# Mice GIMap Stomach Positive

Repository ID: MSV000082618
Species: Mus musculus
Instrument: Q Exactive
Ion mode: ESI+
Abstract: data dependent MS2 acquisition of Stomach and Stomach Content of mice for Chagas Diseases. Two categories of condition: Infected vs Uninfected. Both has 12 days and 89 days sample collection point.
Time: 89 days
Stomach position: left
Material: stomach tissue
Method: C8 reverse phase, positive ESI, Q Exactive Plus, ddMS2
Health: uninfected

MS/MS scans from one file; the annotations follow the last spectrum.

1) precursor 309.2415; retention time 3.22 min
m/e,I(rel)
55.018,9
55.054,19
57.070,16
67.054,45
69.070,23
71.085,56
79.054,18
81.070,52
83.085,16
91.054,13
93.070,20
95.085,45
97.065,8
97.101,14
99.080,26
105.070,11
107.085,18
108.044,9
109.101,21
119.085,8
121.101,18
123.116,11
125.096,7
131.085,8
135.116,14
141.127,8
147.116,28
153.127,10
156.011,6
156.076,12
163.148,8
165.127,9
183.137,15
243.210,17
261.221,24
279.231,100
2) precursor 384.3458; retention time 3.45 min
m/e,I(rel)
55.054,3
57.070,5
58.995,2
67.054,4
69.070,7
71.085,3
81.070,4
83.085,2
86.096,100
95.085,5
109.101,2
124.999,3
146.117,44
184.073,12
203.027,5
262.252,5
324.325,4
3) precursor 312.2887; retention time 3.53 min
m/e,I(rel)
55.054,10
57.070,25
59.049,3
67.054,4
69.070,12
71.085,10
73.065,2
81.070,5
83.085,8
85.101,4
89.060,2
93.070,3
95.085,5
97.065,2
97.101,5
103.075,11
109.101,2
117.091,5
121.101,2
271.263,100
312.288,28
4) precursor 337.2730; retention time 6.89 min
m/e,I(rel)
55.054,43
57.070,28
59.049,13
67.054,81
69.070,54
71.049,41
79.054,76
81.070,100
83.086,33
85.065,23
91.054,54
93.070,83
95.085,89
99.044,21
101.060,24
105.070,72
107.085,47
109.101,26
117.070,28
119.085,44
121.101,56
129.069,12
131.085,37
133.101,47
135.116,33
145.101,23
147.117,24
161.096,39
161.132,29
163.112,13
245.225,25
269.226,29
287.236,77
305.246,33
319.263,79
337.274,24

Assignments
1 (309.2415): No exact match. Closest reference: FA 18:2;O ([M+H]+ 297.2424), shifted by +12.0000 (+C). 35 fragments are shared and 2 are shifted. Likely C19H32O3, observed as [M+H]+. The formula is firmer than the structure.
Peak assignments: m/z 55.054 C4H7+ | m/z 57.070 C4H9+ | m/z 67.054 C5H7+ | m/z 69.070 C5H9+ | m/z 71.085 C5H11+ | m/z 79.054 C6H7+ | m/z 81.070 C6H9+ | m/z 83.085 C6H11+ | m/z 91.054 C7H7+ | m/z 93.070 C7H9+ | m/z 95.085 C7H11+ | m/z 97.065 C6H9O+ | m/z 97.101 C7H13+ | m/z 99.080 C6H11O+ | m/z 105.070 C8H9+ | m/z 107.085 C8H11+ | m/z 109.101 C8H13+ | m/z 119.085 C9H11+ (C10H22O3 lost) | m/z 121.101 C9H13+ (C10H20O3 lost) | m/z 123.116 C9H15+ (C10H18O3 lost) | m/z 125.096 C8H13O+ (C11H20O2 lost) | m/z 131.085 C10H11+ (C9H22O3 lost) | m/z 135.116 C10H15+ (C9H18O3 lost) | m/z 147.116 C11H15+ (C8H18O3 lost) | m/z 153.127 C10H17O+ (C9H16O2 lost) | m/z 163.148 C12H19+ (C7H14O3 lost) | m/z 165.127 C11H17O+ (C8H16O2 lost) | m/z 243.210 C18H27+ (CH6O3 lost) | m/z 261.221 C18H29O+ (CH4O2 lost) | m/z 279.231 C18H31O2+ (CH2O lost)
2 (384.3458): C23H46NO3+; most likely C23H45NO3 as [M+H]+. No structure assigned. Likely class: Carboxylic acids and derivatives.
Peak assignments: m/z 57.070 C4H9+ | m/z 67.054 C5H7+ | m/z 69.070 C5H9+ | m/z 81.070 C6H9+ | m/z 86.096 C5H12N+ | m/z 95.085 C7H11+ | m/z 146.117 C7H16NO2+
3 (312.2887): Best ion formula, uncertain: C19H38NO2+.
Peak assignments: m/z 55.054 C4H7+ | m/z 57.070 C4H9+ | m/z 69.070 C5H9+ | m/z 71.085 C5H11+ | m/z 81.070 C6H9+ | m/z 83.085 C6H11+ | m/z 85.101 C6H13+ | m/z 95.085 C7H11+ | m/z 97.101 C7H13+ | m/z 103.075 C5H11O2+ | m/z 117.091 C6H13O2+ (C13H25N lost) | m/z 271.263 C17H35O2+ (C2H3N lost) | m/z 312.288 precursor
4 (337.2730): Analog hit: 14-(hydroxymethyl)-5,9-dimethyltetracyclo[11.2.1.0,.0,]hexadecan-5-ol | CC1(O)CCCC2(C)C1CCC13CC(CO)C(CCC12)C3 | [M+H]+ | delta +44.0262 | +C2H4O. (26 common, 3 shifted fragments) Ion C21H37O3+, neutral C21H36O3. The link is tentative.
Peak assignments: m/z 55.054 C4H7+ | m/z 57.070 C4H9+ | m/z 67.054 C5H7+ | m/z 69.070 C5H9+ | m/z 71.049 C4H7O+ | m/z 79.054 C6H7+ | m/z 81.070 C6H9+ | m/z 83.086 C6H11+ | m/z 85.065 C5H9O+ | m/z 91.054 C7H7+ | m/z 93.070 C7H9+ | m/z 95.085 C7H11+ | m/z 99.044 C5H7O2+ | m/z 101.060 C5H9O2+ | m/z 105.070 C8H9+ | m/z 107.085 C8H11+ | m/z 109.101 C8H13+ | m/z 117.070 C9H9+ | m/z 119.085 C9H11+ | m/z 121.101 C9H13+ | m/z 129.069 C10H9+ | m/z 131.085 C10H11+ | m/z 133.101 C10H13+ | m/z 135.116 C10H15+ | m/z 145.101 C11H13+ (C10H24O3 lost) | m/z 147.117 C11H15+ (C10H22O3 lost) | m/z 161.096 C11H13O+ (C10H24O2 lost) | m/z 163.112 C11H15O+ (C10H22O2 lost) | m/z 337.274 precursor
